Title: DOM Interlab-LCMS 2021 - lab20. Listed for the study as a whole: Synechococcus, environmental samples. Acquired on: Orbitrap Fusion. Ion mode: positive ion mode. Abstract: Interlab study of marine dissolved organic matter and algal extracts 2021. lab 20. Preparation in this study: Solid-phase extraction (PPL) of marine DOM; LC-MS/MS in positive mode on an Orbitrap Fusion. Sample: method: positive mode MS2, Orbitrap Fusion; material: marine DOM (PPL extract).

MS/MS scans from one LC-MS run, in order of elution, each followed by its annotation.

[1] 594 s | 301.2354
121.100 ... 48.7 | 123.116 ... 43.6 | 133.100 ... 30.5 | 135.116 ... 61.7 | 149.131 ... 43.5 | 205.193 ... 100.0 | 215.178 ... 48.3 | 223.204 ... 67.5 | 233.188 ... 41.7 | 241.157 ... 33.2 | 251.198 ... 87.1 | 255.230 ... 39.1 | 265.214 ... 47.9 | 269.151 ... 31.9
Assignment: Likely formula C17H32O4 ([M+H]+, ion C17H33O4+). Confidence 0.96.
Peak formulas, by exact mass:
- 121.100 C9H13+ (loss of C8H20O4)
- 123.116 C9H15+ (loss of C8H18O4)
- 133.100 C10H13+ (loss of C7H20O4)
- 135.116 C10H15+ (loss of C7H18O4)
- 149.131 C11H17+ (loss of C6H16O4)
- 205.193 C15H25+ (loss of C2H8O4)
- 215.178 C16H23+ (loss of CH10O4)
- 223.204 C15H27O+ (loss of C2H6O3)
- 233.188 C16H25O+ (loss of CH8O3)
- 251.198 C16H27O2+ (loss of CH6O2)
- 255.230 C16H31O2+ (loss of CH2O2)
- 265.214 C17H29O2+ (loss of 2 H2O)

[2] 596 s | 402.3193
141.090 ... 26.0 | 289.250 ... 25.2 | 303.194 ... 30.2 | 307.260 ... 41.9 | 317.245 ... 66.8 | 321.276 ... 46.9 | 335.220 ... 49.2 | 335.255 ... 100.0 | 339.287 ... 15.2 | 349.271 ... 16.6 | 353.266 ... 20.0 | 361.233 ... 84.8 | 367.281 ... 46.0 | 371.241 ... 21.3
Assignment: Likely formula C22H40O5 ([M+NH4]+, ion C22H44NO5+). Confidence 0.96.
Peak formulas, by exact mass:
- 141.090 C8H13O2+
- 289.250 C20H33O+ (loss of C2H11NO4)
- 307.260 C20H35O2+ (loss of C2H9NO3)
- 317.245 C21H33O2+ (loss of CH11NO3)
- 321.276 C21H37O2+ (loss of CH7NO3)
- 335.255 C21H35O3+ (loss of CH9NO2)
- 339.287 C21H39O3+ (loss of CH5NO2)
- 349.271 C22H37O3+ (loss of 2 H2O + NH3)
- 353.266 C21H37O4+ (loss of CH7NO)
- 367.281 C22H39O4+ (loss of H2O + NH3)

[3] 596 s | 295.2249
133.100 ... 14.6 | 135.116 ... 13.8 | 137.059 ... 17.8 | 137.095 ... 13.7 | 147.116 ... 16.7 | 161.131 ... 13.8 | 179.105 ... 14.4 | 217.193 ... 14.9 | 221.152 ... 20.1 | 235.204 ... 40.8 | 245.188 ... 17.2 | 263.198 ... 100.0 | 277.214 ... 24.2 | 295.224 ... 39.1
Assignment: Ion formula C18H31O3+; adduct and structure open. Confidence 1.00.
Peak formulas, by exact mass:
- 133.100 C10H13+ (loss of C8H18O3)
- 135.116 C10H15+ (loss of C8H16O3)
- 137.059 C8H9O2+ (loss of C10H22O)
- 137.095 C9H13O+ (loss of C9H18O2)
- 147.116 C11H15+ (loss of C7H16O3)
- 161.131 C12H17+ (loss of C6H14O3)
- 179.105 C11H15O2+ (loss of C7H16O)
- 217.193 C16H25+ (loss of C2H6O3)
- 221.152 C14H21O2+ (loss of C4H10O)
- 235.204 C16H27O+ (loss of C2H4O2)
- 245.188 C17H25O+ (loss of CH6O2)
- 263.198 C17H27O2+ (loss of CH4O)
- 277.214 C18H29O2+ (loss of H2O)
- 295.224 C18H31O3+ precursor

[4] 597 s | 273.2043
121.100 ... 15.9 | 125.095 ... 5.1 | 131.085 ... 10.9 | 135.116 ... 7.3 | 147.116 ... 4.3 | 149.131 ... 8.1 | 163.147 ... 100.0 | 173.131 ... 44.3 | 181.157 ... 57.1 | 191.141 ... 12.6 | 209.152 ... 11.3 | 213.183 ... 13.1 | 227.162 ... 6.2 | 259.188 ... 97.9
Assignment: Likely formula C15H28O4 ([M+H]+, ion C15H29O4+). Likely class: Fatty Acyls. Confidence 0.95.
Peak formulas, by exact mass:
- 121.100 C9H13+ (loss of C6H16O4)
- 125.095 C8H13O+ (loss of C7H16O3)
- 131.085 C10H11+ (loss of C5H18O4)
- 135.116 C10H15+ (loss of C5H14O4)
- 147.116 C11H15+ (loss of C4H14O4)
- 149.131 C11H17+ (loss of C4H12O4)
- 163.147 C12H19+ (loss of C3H10O4)
- 173.131 C13H17+ (loss of C2H12O4)
- 181.157 C12H21O+ (loss of C3H8O3)
- 191.141 C13H19O+ (loss of C2H10O3)
- 209.152 C13H21O2+ (loss of C2H8O2)
- 213.183 C13H25O2+ (loss of C2H4O2)
- 227.162 C13H23O3+ (loss of C2H6O)
- 259.188 C14H27O4+ (loss of CH2)
Structure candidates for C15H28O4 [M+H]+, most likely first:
- Dimethyl brassylate, COC(=O)CCCCCCCCCCCC(=O)OC (0.15)
- other (0.85)

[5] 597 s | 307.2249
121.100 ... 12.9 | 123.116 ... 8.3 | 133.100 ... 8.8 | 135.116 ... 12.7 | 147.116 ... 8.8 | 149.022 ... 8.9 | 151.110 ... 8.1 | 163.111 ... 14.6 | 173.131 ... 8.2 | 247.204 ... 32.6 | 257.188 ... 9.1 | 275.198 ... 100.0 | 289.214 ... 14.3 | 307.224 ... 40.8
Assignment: Likely formula C19H30O3 ([M+H]+, ion C19H31O3+). Confidence 0.88.
Peak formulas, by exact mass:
- 121.100 C9H13+ (loss of C10H18O3)
- 123.116 C9H15+ (loss of C10H16O3)
- 133.100 C10H13+ (loss of C9H18O3)
- 135.116 C10H15+ (loss of C9H16O3)
- 147.116 C11H15+ (loss of C8H16O3)
- 151.110 C10H15O+ (loss of C9H16O2)
- 163.111 C11H15O+ (loss of C8H16O2)
- 173.131 C13H17+ (loss of C6H14O3)
- 247.204 C17H27O+ (loss of C2H4O2)
- 257.188 C18H25O+ (loss of CH6O2)
- 275.198 C18H27O2+ (loss of CH4O)
- 289.214 C19H29O2+ (loss of H2O)
- 307.224 C19H31O3+ precursor

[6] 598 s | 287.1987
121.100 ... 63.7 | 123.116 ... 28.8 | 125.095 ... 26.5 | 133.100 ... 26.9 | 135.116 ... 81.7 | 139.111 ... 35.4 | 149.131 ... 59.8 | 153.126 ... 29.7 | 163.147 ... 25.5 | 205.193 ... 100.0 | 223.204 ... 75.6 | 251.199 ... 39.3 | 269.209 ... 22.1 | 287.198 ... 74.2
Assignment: Ion formula C19H27O2+; adduct and structure open. Confidence 1.00.
Peak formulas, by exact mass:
- 121.100 C9H13+ (loss of C10H14O2)
- 123.116 C9H15+ (loss of C10H12O2)
- 125.095 C8H13O+ (loss of C11H14O)
- 133.100 C10H13+ (loss of C9H14O2)
- 135.116 C10H15+ (loss of C9H12O2)
- 139.111 C9H15O+ (loss of C10H12O)
- 149.131 C11H17+ (loss of C8H10O2)
- 153.126 C10H17O+ (loss of C9H10O)
- 163.147 C12H19+ (loss of C7H8O2)
- 205.193 C15H25+ (loss of C4H2O2)
- 287.198 C19H27O2+ precursor

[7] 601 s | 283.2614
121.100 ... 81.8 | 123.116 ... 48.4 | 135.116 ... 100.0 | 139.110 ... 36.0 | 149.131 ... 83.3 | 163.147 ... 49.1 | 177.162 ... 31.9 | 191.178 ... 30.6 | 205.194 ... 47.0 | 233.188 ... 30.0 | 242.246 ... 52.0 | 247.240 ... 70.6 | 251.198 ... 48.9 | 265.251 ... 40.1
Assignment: Likely formula C18H34O2 ([M+H]+, ion C18H35O2+). Confidence 0.85.
Peak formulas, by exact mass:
- 121.100 C9H13+ (loss of C9H22O2)
- 123.116 C9H15+ (loss of C9H20O2)
- 135.116 C10H15+ (loss of C8H20O2)
- 139.110 C9H15O+ (loss of C9H20O)
- 149.131 C11H17+ (loss of C7H18O2)
- 205.194 C15H25+ (loss of C3H10O2)
- 247.240 C18H31+ (loss of 2 H2O)
- 265.251 C18H33O+ (loss of H2O)

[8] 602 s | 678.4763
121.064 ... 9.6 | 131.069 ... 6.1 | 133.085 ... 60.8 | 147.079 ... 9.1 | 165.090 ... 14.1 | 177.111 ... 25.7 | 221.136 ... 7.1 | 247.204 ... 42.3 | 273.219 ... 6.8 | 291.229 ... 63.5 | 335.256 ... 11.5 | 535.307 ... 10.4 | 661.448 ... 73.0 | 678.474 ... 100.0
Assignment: Ion formula probably C35H68NO11+. Confidence 0.78.
Peak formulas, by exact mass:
- 121.064 C8H9O+
- 131.069 C6H11O3+
- 133.085 C6H13O3+
- 147.079 C10H11O+
- 165.090 C10H13O2+
- 177.111 C8H17O4+
- 221.136 C10H21O5+
- 247.204 C17H27O+
- 273.219 C19H29O+
- 291.229 C19H31O2+
- 335.256 C21H35O3+
- 535.307 C26H47O11+ (loss of C9H21N)
- 661.448 C35H65O11+ (loss of NH3)
- 678.474 C35H68NO11+ precursor
